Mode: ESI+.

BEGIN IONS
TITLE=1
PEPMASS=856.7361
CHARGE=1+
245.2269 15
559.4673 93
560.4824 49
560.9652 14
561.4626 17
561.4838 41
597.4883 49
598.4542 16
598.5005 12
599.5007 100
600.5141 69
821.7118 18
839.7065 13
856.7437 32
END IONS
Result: Lipid: TG 51:5 (C54H94O6, [M+NH4]+). Sum composition; the individual chains are not resolved. Observed at 7.8 min. Collision energy 20.
Peak formulas, by exact mass: 245.2269: C18H29+; 560.4824: C36H64O4+•; 561.4838: C36H65O4+; 597.4883: C39H65O4+; 598.5005: C35H68NO6+; 599.5007: C39H67O4+; 600.5141: C39H68O4+•; 839.7065: C54H95O6+ (NH3 lost); 856.7437: C54H98NO6+ precursor

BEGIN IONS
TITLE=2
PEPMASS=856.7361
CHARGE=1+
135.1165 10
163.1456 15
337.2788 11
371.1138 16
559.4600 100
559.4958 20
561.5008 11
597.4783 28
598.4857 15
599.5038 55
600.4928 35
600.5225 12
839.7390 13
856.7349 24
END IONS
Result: Composition C54H98NO6+; not identified further. Likely class: Glycerolipids. (p = 0.95). Observed at 7.8 min. Collision energy 20.
Peak formulas, by exact mass: 135.1165: C10H15+; 337.2788: C24H35N+•; 559.4600: C35H61NO4+•; 597.4783: C38H63NO4+•; 598.4857: C38H64NO4+; 599.5038: C39H67O4+; 600.5225: C35H70NO6+; 839.7390: C54H97NO5+•; 856.7349: C54H98NO6+ precursor

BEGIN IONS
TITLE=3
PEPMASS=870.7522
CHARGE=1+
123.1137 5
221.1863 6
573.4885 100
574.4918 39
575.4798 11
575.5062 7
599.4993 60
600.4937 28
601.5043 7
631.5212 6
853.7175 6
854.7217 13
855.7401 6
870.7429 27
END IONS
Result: Level 3: TG 52:5 | C55H96O6 | [M+NH4]+. Observed at 7.8 min. Collision energy 20.
Peak formulas, by exact mass: 573.4885: C37H65O4+; 575.5062: C37H67O4+; 599.4993: C39H67O4+; 854.7217: C54H96NO6+ (CH4 lost)

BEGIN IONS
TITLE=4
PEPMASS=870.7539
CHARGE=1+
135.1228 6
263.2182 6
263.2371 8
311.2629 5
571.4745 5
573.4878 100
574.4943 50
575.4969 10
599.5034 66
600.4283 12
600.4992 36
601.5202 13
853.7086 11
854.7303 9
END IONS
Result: Composition C55H100NO6+; not identified further. Likely class: Glycerolipids. (p = 1.00). Observed at 7.9 min. Collision energy 20.
Peak formulas, by exact mass: 263.2371: C18H31O+; 571.4745: C37H63O4+; 573.4878: C37H65O4+; 574.4943: C37H66O4+•; 599.5034: C39H67O4+; 600.4992: C38H66NO4+; 601.5202: C39H69O4+

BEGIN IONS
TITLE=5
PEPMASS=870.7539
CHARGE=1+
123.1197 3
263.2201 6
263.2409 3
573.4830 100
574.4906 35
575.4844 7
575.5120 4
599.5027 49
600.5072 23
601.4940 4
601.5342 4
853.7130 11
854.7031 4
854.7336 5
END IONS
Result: Lipid: TG 52:5 (C55H96O6, [M+NH4]+). Observed at 7.9 min. Collision energy 20.
Peak formulas, by exact mass: 263.2201: C14H31O4+; 599.5027: C39H67O4+

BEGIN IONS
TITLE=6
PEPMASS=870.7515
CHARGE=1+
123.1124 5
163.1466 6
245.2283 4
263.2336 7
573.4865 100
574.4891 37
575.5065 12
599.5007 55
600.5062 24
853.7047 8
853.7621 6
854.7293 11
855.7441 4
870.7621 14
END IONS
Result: triacylglycerol; TG 52:5; C55H96O6; [M+NH4]+. Observed at 7.9 min. Collision energy 20.
Peak formulas, by exact mass: 573.4865: C37H65O4+; 575.5065: C37H67O4+; 599.5007: C39H67O4+; 854.7293: C54H96NO6+ (CH4 lost); 870.7621: C55H100NO6+ precursor

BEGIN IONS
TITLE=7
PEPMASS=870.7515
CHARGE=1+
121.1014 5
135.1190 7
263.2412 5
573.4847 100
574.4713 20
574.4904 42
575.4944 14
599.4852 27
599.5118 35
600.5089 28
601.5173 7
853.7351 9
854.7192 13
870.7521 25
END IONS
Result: Composition C55H100NO6+; not identified further. Likely class: Glycerolipids. (p = 0.96). Observed at 7.9 min. Collision energy 20.
Peak formulas, by exact mass: 121.1014: C9H13+; 573.4847: C37H65O4+; 600.5089: C39H68O4+•; 854.7192: C54H96NO6+ (CH4 lost); 870.7521: C55H100NO6+ precursor

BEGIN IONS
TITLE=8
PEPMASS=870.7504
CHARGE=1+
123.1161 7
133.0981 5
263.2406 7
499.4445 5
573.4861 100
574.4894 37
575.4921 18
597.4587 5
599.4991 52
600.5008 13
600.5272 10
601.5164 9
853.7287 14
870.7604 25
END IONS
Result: Lipid: TG 52:5 (C55H96O6, [M+NH4]+). Observed at 7.9 min. Collision energy 20.
Peak formulas, by exact mass: 123.1161: C9H15+; 573.4861: C37H65O4+; 599.4991: C39H67O4+; 601.5164: C39H69O4+; 853.7287: C55H97O6+ (NH3 lost); 870.7604: C55H100NO6+ precursor

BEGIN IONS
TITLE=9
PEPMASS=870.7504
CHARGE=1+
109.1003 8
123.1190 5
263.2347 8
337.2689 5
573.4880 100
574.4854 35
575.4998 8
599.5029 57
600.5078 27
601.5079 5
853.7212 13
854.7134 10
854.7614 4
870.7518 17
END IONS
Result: Composition C55H100NO6+; not identified further. Likely class: Glycerolipids. (p = 1.00). Observed at 7.9 min. Collision energy 20.
Peak formulas, by exact mass: 109.1003: C8H13+; 573.4880: C37H65O4+; 574.4854: C36H64NO4+; 575.4998: C37H67O4+; 599.5029: C39H67O4+; 870.7518: C55H100NO6+ precursor

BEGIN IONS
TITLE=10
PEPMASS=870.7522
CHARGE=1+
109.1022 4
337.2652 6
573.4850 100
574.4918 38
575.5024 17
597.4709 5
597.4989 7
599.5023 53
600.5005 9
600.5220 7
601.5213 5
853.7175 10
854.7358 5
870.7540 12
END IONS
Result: Level 3: TG 52:5 | C55H96O6 | [M+NH4]+. Observed at 7.9 min. Collision energy 20.
Peak formulas, by exact mass: 109.1022: C8H13+; 573.4850: C37H65O4+; 574.4918: C37H66O4+•; 575.5024: C37H67O4+; 599.5023: C39H67O4+; 600.5005: C38H66NO4+; 600.5220: C35H70NO6+; 601.5213: C39H69O4+; 870.7540: C55H100NO6+ precursor

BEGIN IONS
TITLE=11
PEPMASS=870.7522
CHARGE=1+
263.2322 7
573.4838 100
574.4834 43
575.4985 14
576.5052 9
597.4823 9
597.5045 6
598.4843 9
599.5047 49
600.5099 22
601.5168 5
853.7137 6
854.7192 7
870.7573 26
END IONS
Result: Composition C55H100NO6+; not identified further. Likely class: Glycerolipids. (p = 1.00). Observed at 7.9 min. Collision energy 20.
Peak formulas, by exact mass: 573.4838: C37H65O4+; 574.4834: C36H64NO4+; 597.5045: C36H69O6+; 598.4843: C38H64NO4+; 599.5047: C39H67O4+; 601.5168: C39H69O4+; 854.7192: C54H96NO6+ (CH4 lost); 870.7573: C55H100NO6+ precursor

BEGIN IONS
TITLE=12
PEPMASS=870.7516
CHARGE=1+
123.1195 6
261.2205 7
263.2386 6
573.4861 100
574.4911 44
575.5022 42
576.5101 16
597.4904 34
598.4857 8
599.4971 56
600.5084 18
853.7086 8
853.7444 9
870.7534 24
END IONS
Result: triacylglycerol; TG 52:5; C55H96O6; [M+NH4]+. Observed at 7.9 min. Collision energy 20.
Peak formulas, by exact mass: 261.2205: C18H29O+; 263.2386: C18H31O+; 573.4861: C37H65O4+; 575.5022: C37H67O4+; 576.5101: C37H68O4+•; 597.4904: C39H65O4+; 598.4857: C38H64NO4+; 600.5084: C39H68O4+•; 870.7534: C55H100NO6+ precursor

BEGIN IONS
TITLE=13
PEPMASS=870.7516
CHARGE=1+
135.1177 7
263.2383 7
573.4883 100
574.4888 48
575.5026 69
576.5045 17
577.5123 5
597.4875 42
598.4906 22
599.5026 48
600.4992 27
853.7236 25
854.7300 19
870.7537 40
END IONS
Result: Composition C55H100NO6+; not identified further. Likely class: Glycerolipids. (p = 1.00). Observed at 7.9 min. Collision energy 20.
Peak formulas, by exact mass: 135.1177: C10H15+; 263.2383: C18H31O+; 573.4883: C37H65O4+; 575.5026: C37H67O4+; 597.4875: C39H65O4+; 599.5026: C39H67O4+; 600.4992: C38H66NO4+; 853.7236: C55H97O6+ (NH3 lost); 854.7300: C55H98O6+•; 870.7537: C55H100NO6+ precursor

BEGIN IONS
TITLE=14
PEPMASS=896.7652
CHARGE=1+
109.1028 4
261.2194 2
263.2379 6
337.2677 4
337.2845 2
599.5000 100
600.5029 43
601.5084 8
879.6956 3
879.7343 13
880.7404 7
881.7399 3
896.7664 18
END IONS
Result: Composition C57H102NO6+; not identified further. Likely class: Glycerolipids. (p = 1.00). Observed at 7.9 min. Collision energy 20.
Peak formulas, by exact mass: 263.2379: C18H31O+; 599.5000: C39H67O4+; 880.7404: C56H98NO6+ (CH4 lost); 896.7664: C57H102NO6+ precursor

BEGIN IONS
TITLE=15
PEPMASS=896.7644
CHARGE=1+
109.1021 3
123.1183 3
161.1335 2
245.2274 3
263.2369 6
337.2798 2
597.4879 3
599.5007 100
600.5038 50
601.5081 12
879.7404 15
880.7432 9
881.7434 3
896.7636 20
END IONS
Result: Level 3: TG 54:6 | C57H98O6 | [M+NH4]+. Observed at 7.9 min. Collision energy 20.
Peak formulas, by exact mass: 263.2369: C18H31O+; 599.5007: C39H67O4+; 879.7404: C57H99O6+ (NH3 lost); 880.7432: C56H98NO6+ (CH4 lost); 896.7636: C57H102NO6+ precursor

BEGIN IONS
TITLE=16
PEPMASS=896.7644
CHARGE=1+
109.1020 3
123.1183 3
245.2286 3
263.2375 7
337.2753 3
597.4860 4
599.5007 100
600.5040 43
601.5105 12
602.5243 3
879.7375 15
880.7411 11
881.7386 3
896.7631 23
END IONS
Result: Level 3: TG 54:6 | C57H98O6 | [M+NH4]+. Observed at 8.0 min. Collision energy 20.
Peak formulas, by exact mass: 263.2375: C18H31O+; 599.5007: C39H67O4+; 601.5105: C38H67NO4+•; 879.7375: C57H99O6+ (NH3 lost); 880.7411: C56H98NO6+ (CH4 lost); 896.7631: C57H102NO6+ precursor

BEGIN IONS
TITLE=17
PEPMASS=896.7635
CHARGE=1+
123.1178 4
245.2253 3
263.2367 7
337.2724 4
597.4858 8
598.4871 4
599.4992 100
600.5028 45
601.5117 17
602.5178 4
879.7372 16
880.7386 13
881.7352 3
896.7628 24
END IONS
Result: Composition C57H102NO6+; not identified further. Likely class: Glycerolipids. (p = 1.00). Observed at 8.0 min. Collision energy 20.
Peak formulas, by exact mass: 263.2367: C18H31O+; 597.4858: C39H65O4+; 599.4992: C39H67O4+; 879.7372: C57H99O6+ (NH3 lost); 880.7386: C56H98NO6+ (CH4 lost); 896.7628: C57H102NO6+ precursor

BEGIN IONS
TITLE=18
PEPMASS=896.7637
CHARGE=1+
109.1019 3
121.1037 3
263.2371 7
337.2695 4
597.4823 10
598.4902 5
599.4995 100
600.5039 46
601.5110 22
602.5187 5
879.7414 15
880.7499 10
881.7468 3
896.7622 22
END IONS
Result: Composition C57H102NO6+; not identified further. Likely class: Glycerolipids. (p = 1.00). Observed at 8.0 min. Collision energy 20.
Peak formulas, by exact mass: 263.2371: C18H31O+; 599.4995: C39H67O4+; 601.5110: C38H67NO4+•; 602.5187: C38H68NO4+; 879.7414: C57H99O6+ (NH3 lost); 896.7622: C57H102NO6+ precursor

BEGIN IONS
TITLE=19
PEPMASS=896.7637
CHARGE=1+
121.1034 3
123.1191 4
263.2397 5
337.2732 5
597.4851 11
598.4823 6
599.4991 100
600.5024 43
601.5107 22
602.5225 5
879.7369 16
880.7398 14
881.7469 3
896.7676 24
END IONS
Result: Composition C57H102NO6+; not identified further. Likely class: Glycerolipids. (p = 1.00). Observed at 8.0 min. Collision energy 20.
Peak formulas, by exact mass: 337.2732: C21H37O3+; 597.4851: C39H65O4+; 598.4823: C38H64NO4+; 599.4991: C39H67O4+; 601.5107: C38H67NO4+•; 880.7398: C56H98NO6+ (CH4 lost); 896.7676: C57H102NO6+ precursor

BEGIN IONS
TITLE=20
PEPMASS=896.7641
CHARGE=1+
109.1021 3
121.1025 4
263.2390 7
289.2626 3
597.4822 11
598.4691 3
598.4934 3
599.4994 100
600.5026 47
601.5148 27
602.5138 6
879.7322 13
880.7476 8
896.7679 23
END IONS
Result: Composition C57H102NO6+; not identified further. Likely class: Glycerolipids. (p = 1.00). Observed at 8.0 min. Collision energy 20.
Peak formulas, by exact mass: 599.4994: C39H67O4+; 601.5148: C39H69O4+; 602.5138: C38H68NO4+; 896.7679: C57H102NO6+ precursor

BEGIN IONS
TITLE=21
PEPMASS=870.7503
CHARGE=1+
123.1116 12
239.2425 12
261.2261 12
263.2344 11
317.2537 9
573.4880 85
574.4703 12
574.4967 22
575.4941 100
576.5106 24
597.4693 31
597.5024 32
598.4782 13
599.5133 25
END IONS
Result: Composition C55H100NO6+; not identified further. Likely class: Glycerolipids. (p = 0.95). Observed at 8.0 min. Collision energy 20.
Peak formulas, by exact mass: 573.4880: C37H65O4+; 574.4967: C37H66O4+•; 575.4941: C36H65NO4+•; 576.5106: C37H68O4+•

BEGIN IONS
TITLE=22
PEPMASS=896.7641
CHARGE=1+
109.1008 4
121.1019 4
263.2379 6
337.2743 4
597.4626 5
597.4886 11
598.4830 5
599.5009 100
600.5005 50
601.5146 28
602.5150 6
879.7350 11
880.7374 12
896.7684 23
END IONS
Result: Composition C57H102NO6+; not identified further. Likely class: Glycerolipids. (p = 1.00). Observed at 8.0 min. Collision energy 20.
Peak formulas, by exact mass: 263.2379: C18H31O+; 337.2743: C21H37O3+; 597.4886: C39H65O4+; 598.4830: C38H64NO4+; 599.5009: C39H67O4+; 600.5005: C38H66NO4+; 601.5146: C39H69O4+; 880.7374: C56H98NO6+ (CH4 lost); 896.7684: C57H102NO6+ precursor

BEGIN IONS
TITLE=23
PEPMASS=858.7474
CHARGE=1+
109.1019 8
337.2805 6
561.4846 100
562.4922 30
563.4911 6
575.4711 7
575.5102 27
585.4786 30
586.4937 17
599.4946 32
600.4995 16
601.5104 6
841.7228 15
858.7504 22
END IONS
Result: Composition C54H100NO6+; not identified further. Likely class: Glycerolipids. (p = 0.99). Observed at 8.1 min. Collision energy 20.
Peak formulas, by exact mass: 109.1019: C8H13+; 561.4846: C36H65O4+; 562.4922: C36H66O4+•; 575.4711: C36H63O5+; 585.4786: C37H63NO4+•; 586.4937: C38H66O4+•; 599.4946: C38H65NO4+•; 600.4995: C38H66NO4+; 841.7228: C54H97O6+ (NH3 lost); 858.7504: C54H100NO6+ precursor

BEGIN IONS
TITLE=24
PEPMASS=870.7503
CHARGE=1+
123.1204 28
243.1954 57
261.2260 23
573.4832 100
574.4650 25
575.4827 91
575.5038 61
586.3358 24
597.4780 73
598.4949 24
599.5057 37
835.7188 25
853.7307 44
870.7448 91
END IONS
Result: Level 4: C55H100NO6+. Observed at 8.1 min. Collision energy 20.
Peak formulas, by exact mass: 243.1954: C14H27O3+; 575.5038: C37H67O4+; 597.4780: C38H63NO4+•; 598.4949: C39H66O4+•; 599.5057: C39H67O4+; 835.7188: C55H95O5+ (H2O + NH3 lost); 853.7307: C55H97O6+ (NH3 lost); 870.7448: C55H100NO6+ precursor

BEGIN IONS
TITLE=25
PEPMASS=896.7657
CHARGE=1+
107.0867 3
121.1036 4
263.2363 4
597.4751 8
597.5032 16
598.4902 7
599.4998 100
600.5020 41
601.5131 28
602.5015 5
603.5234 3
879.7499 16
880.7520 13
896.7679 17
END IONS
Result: Composition C57H102NO6+; not identified further. Likely class: Glycerolipids. (p = 1.00). Observed at 8.1 min. Collision energy 20.
Peak formulas, by exact mass: 263.2363: C18H31O+; 599.4998: C39H67O4+; 879.7499: C57H99O6+ (NH3 lost); 880.7520: C57H100O6+•; 896.7679: C57H102NO6+ precursor

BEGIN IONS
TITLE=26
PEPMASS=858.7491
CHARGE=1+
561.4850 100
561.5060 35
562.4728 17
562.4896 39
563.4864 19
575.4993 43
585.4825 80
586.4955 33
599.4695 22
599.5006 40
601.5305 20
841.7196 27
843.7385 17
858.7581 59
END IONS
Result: Composition C54H100NO6+; not identified further. Likely class: Glycerolipids. (p = 0.96). Observed at 8.1 min. Collision energy 20.
Peak formulas, by exact mass: 561.4850: C36H65O4+; 561.5060: C33H69O6+; 575.4993: C37H67O4+; 586.4955: C38H66O4+•; 599.5006: C39H67O4+; 858.7581: C54H100NO6+ precursor

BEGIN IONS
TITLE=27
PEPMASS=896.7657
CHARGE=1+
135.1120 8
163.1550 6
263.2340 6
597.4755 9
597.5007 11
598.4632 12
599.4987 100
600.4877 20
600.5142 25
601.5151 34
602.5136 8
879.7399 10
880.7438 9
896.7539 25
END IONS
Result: Level 3: TG 54:6 | C57H98O6 | [M+NH4]+. Observed at 8.1 min. Collision energy 20.
Peak formulas, by exact mass: 598.4632: C38H62O5+•; 600.5142: C39H68O4+•; 601.5151: C39H69O4+; 602.5136: C38H68NO4+; 879.7399: C57H99O6+ (NH3 lost); 880.7438: C56H98NO6+ (CH4 lost)

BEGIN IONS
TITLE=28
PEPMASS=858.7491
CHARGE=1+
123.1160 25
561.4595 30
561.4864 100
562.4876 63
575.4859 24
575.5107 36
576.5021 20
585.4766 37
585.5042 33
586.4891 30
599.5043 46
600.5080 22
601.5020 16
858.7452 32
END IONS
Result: Composition C54H100NO6+; not identified further. Likely class: Glycerolipids. (p = 0.97). Observed at 8.1 min. Collision energy 20.
Peak formulas, by exact mass: 123.1160: C9H15+; 561.4864: C36H65O4+; 576.5021: C36H66NO4+; 585.4766: C37H63NO4+•; 599.5043: C39H67O4+; 601.5020: C38H67NO4+•; 858.7452: C54H100NO6+ precursor

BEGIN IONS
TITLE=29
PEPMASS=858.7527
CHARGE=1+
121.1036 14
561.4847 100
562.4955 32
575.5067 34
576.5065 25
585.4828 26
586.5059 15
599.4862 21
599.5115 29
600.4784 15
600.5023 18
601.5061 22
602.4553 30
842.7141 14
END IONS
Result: Composition C54H100NO6+; not identified further. Likely class: Glycerolipids. (p = 0.98). Observed at 8.1 min. Collision energy 20.
Peak formulas, by exact mass: 561.4847: C36H65O4+; 562.4955: C36H66O4+•; 575.5067: C37H67O4+; 586.5059: C34H68NO6+; 600.4784: C38H64O5+•; 600.5023: C38H66NO4+; 601.5061: C38H67NO4+•; 602.4553: C37H62O6+•

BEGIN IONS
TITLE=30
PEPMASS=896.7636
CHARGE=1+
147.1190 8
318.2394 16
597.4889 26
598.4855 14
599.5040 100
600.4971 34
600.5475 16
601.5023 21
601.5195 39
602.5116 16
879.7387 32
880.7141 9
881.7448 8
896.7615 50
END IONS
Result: Composition C57H102NO6+; not identified further. Likely class: Glycerolipids. (p = 1.00). Observed at 8.1 min. Collision energy 20.
Peak formulas, by exact mass: 597.4889: C39H65O4+; 598.4855: C38H64NO4+; 599.5040: C39H67O4+; 600.4971: C38H66NO4+; 600.5475: C40H72O3+•; 601.5023: C38H67NO4+•; 601.5195: C39H69O4+; 602.5116: C38H68NO4+; 879.7387: C57H99O6+ (NH3 lost); 896.7615: C57H102NO6+ precursor

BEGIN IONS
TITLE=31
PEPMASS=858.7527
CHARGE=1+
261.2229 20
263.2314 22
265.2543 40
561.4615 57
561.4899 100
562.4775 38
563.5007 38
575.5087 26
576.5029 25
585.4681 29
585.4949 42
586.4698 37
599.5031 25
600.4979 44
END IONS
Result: Composition C54H100NO6+; not identified further. Likely class: Glycerolipids. (p = 0.98). Observed at 8.1 min. Collision energy 20.
Peak formulas, by exact mass: 261.2229: C18H29O+; 265.2543: C18H33O+; 561.4899: C36H65O4+; 563.5007: C36H67O4+; 576.5029: C36H66NO4+; 599.5031: C39H67O4+; 600.4979: C38H66NO4+

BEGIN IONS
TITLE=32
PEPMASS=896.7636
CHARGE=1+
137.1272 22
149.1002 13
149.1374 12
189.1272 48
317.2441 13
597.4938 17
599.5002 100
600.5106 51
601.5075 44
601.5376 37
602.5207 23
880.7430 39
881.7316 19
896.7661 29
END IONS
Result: Composition C57H102NO6+; not identified further. Likely class: Glycerolipids. (p = 1.00). Observed at 8.1 min. Collision energy 20.
Peak formulas, by exact mass: 189.1272: C13H17O+; 599.5002: C39H67O4+; 600.5106: C39H68O4+•; 601.5075: C38H67NO4+•; 601.5376: C36H73O6+; 880.7430: C56H98NO6+ (CH4 lost); 896.7661: C57H102NO6+ precursor

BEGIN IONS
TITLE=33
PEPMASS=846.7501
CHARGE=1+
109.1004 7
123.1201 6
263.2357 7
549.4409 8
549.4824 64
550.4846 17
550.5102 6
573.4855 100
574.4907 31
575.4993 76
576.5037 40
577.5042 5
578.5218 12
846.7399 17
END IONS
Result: Level 3: TG 50:3 | C53H96O6 | [M+NH4]+. Only the total of carbons and double bonds is known. Observed at 8.1 min. Collision energy 20.
Peak formulas, by exact mass: 109.1004: C8H13+; 263.2357: C18H31O+; 573.4855: C37H65O4+; 575.4993: C37H67O4+

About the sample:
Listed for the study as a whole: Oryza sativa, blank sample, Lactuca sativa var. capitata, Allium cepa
Mass spectrometer: Waters Xevo G2 Q-Tof
This injection: organism: Allium sativum; tissue: rhizome
Project: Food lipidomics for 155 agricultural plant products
